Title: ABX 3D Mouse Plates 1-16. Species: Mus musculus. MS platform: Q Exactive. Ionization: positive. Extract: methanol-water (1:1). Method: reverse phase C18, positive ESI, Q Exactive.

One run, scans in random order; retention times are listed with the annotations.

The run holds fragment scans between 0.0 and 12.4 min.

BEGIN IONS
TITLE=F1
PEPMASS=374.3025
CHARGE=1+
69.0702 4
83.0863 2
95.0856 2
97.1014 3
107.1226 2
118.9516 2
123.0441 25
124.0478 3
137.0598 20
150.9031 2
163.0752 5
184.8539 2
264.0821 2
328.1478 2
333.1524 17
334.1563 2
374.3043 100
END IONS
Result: Composition C22H41NNaO2+; not identified further. This ion alone may not settle the call. RT 450 s.
Peak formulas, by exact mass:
69.0702 = C5H9+
83.0863 = C6H11+
95.0856 = C7H11+
97.1014 = C7H13+
123.0441 = C7H7O2+
137.0598 = C8H9O2+
374.3043 = C22H41NNaO2+ precursor

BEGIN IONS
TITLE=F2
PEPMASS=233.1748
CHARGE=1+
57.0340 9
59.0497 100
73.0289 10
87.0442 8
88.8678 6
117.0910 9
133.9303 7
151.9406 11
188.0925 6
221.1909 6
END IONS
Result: Composition C12H25O4+; not identified further. RT 536 s.
Chance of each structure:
Tetrapropylene glycol, CC(O)COC(C)COC(C)COC(C)CO as [M+H-H2O]+, p=0.11
3-[3-(3-prop-2-enoxypropoxy)propoxy]propan-1-ol, C=CCOCCCOCCCOCCCO as [M+H]+, p=0.08
C=CCOCC(C)OCC(C)OCC(C)O as [M+H]+, p=0.04
none of these, p=0.77
Peak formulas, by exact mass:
57.0340 = C3H5O+
59.0497 = C3H7O+
73.0289 = C3H5O2+
87.0442 = C4H7O2+
117.0910 = C6H13O2+

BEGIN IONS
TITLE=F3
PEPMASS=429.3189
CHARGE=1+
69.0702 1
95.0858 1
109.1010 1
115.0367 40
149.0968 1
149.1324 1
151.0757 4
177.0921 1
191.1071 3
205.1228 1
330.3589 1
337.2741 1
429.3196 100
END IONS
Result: C22H46NaO6+; most likely C22H46O6 as [M+Na]+. No structure assigned. RT 409 s.
Peak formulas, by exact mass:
115.0367 = C3H8NaO3+
151.0757 = C9H11O2+
429.3196 = C22H46NaO6+ precursor

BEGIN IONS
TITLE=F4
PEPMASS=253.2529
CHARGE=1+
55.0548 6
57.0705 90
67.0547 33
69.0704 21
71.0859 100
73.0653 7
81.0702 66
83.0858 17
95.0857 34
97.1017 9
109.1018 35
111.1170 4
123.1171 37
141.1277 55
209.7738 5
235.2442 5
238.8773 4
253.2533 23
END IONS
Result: Composition C17H33O+; not identified further. Likely class: Fatty Acyls. RT 429 s.
Peak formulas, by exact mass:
55.0548 = C4H7+
57.0705 = C4H9+
67.0547 = C5H7+
69.0704 = C5H9+
71.0859 = C5H11+
73.0653 = C4H9O+
81.0702 = C6H9+
83.0858 = C6H11+
95.0857 = C7H11+
97.1017 = C7H13+
109.1018 = C8H13+
111.1170 = C8H15+
123.1171 = C9H15+
141.1277 = C9H17O+
253.2533 = C17H33O+ precursor

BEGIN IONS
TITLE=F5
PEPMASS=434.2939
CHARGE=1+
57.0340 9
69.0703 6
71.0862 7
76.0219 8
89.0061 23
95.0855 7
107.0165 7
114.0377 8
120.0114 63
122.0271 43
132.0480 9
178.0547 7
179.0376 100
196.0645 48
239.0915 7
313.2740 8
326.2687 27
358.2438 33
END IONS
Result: C22H44NO5S+; most likely C22H43NO5S as [M+H]+. No structure assigned. RT 406 s.
Chance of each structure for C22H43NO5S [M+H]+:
CCCCCCCCCCCCCCCC(=O)NC(CSCC(O)CO)C(=O)O, p=0.50
CCCCCCCCCCCCCCCC(=O)NC(CSC(CO)CO)C(=O)O, p=0.09
none of these, p=0.41
Peak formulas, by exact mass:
57.0340 = C3H5O+
69.0703 = C5H9+
71.0862 = C5H11+
76.0219 = C2H6NS+
89.0061 = C3H5OS+
95.0855 = C7H11+
107.0165 = C3H7O2S+
114.0377 = C5H8NS+
120.0114 = C3H6NO2S+
122.0271 = C3H8NO2S+
132.0480 = C5H10NOS+
179.0376 = C6H11O4S+
196.0645 = C6H14NO4S+
313.2740 = C19H37O3+
326.2687 = C19H36NO3+

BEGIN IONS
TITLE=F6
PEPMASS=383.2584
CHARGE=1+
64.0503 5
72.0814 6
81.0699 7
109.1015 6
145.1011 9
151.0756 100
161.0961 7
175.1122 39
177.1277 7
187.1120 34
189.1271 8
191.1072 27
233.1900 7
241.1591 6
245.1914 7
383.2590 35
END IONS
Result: Best ion formula, uncertain: C25H35O3+. RT 410 s.
Peak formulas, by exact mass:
81.0699 = C6H9+
109.1015 = C8H13+
145.1011 = C11H13+
151.0756 = C9H11O2+
161.0961 = C11H13O+
175.1122 = C12H15O+
177.1277 = C12H17O+
187.1120 = C13H15O+
189.1271 = C13H17O+
191.1072 = C12H15O2+
233.1900 = C16H25O+
241.1591 = C17H21O+
245.1914 = C17H25O+
383.2590 = C25H35O3+ precursor

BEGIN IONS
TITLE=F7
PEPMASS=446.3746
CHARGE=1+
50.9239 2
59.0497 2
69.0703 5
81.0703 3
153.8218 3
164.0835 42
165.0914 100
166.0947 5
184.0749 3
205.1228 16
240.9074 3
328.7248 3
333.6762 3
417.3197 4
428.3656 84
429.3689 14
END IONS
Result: C27H48N3O2+ fits the precursor and fragments; [M+H]+ of C27H47N3O2. Structure not assigned. RT 524 s.
Peak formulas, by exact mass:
69.0703 = C5H9+
164.0835 = C10H12O2+•
165.0914 = C10H13O2+
205.1228 = C13H17O2+
428.3656 = C27H46N3O+ (H2O lost)

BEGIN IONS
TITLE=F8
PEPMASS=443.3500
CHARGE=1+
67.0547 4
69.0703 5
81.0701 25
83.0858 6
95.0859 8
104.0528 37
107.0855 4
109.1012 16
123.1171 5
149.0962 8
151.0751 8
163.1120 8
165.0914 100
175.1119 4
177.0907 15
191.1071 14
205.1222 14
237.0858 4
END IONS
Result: Composition C29H47O3+; not identified further. Likely class: Prenol lipids. RT 470 s.
Chance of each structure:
13'-carboxy-alpha-tocopherol, Cc1c(C)c2c(c(C)c1O)CCC(C)(CCCC(C)CCCC(C)CCCC(C)C(=O)O)O2 as [M+H-H2O]+, p=0.08
CC(C=O)=CCCC(C)CCCC(C)CCCC1(C)CCc2c(C)c(O)c(C)c(C)c2O1 as [M+H]+ (in silico), p=0.03
none of these, p=0.89
Peak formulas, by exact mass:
67.0547 = C5H7+
69.0703 = C5H9+
81.0701 = C6H9+
83.0858 = C6H11+
95.0859 = C7H11+
107.0855 = C8H11+
109.1012 = C8H13+
123.1171 = C9H15+
149.0962 = C10H13O+
151.0751 = C9H11O2+
163.1120 = C11H15O+
165.0914 = C10H13O2+
175.1119 = C12H15O+
177.0907 = C11H13O2+
191.1071 = C12H15O2+
205.1222 = C13H17O2+

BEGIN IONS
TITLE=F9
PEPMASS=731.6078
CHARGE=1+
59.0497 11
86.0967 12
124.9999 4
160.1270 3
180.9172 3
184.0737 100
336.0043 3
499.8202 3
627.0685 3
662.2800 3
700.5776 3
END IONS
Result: Lipid: SM 36:1;O2 (C41H83N2O6P, [M+H]+). RT 512 s.
Peak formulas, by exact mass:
59.0497 = C3H7O+
86.0967 = C5H12N+
184.0737 = C5H15NO4P+

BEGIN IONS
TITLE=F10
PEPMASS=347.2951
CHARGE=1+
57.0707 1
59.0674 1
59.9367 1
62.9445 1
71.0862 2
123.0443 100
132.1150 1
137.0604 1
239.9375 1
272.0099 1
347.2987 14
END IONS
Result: Composition C23H39O2+; not identified further. RT 429 s.
Chance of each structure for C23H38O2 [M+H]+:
2-heptadecylcyclohexa-2,5-diene-1,4-dione, CCCCCCCCCCCCCCCCCC1=CC(=O)C=CC1=O, p=0.28
4-[(Z)-heptadec-10-enyl]benzene-1,2-diol, CCCCCCC=CCCCCCCCCCc1ccc(O)c(O)c1, p=0.09
heptadecenylresorcinol, CCCCCCCCCCCCCCCC=Cc1c(O)cccc1O, p=0.03
none of these, p=0.60
Peak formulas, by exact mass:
123.0443 = C7H7O2+
347.2987 = C23H39O2+ precursor

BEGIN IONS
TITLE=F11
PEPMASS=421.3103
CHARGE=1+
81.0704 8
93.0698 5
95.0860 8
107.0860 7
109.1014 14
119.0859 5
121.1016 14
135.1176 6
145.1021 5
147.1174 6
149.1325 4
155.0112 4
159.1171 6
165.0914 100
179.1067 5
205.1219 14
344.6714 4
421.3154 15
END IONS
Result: Composition C29H41O2+; not identified further. RT 481 s.
Chance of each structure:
CC(C)=CCCC(C)=CC=CC(C)=CC=CC1(C)CCc2c(C)c(O)c(C)c(C)c2O1 as [M+H]+, p=0.19
COc1cc(C)c(OC)c(CC=C(C)CC(O)C=C(C)CCC=C(C)C(O)CC=C(C)C)c1 as [M+H-2H2O]+ (in silico), p=0.08
none of these, p=0.73
Peak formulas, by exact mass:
81.0704 = C6H9+
93.0698 = C7H9+
95.0860 = C7H11+
107.0860 = C8H11+
109.1014 = C8H13+
119.0859 = C9H11+
121.1016 = C9H13+
135.1176 = C10H15+
145.1021 = C11H13+
147.1174 = C11H15+
149.1325 = C11H17+
159.1171 = C12H15+
165.0914 = C10H13O2+
179.1067 = C11H15O2+
205.1219 = C13H17O2+
421.3154 = C29H41O2+ precursor
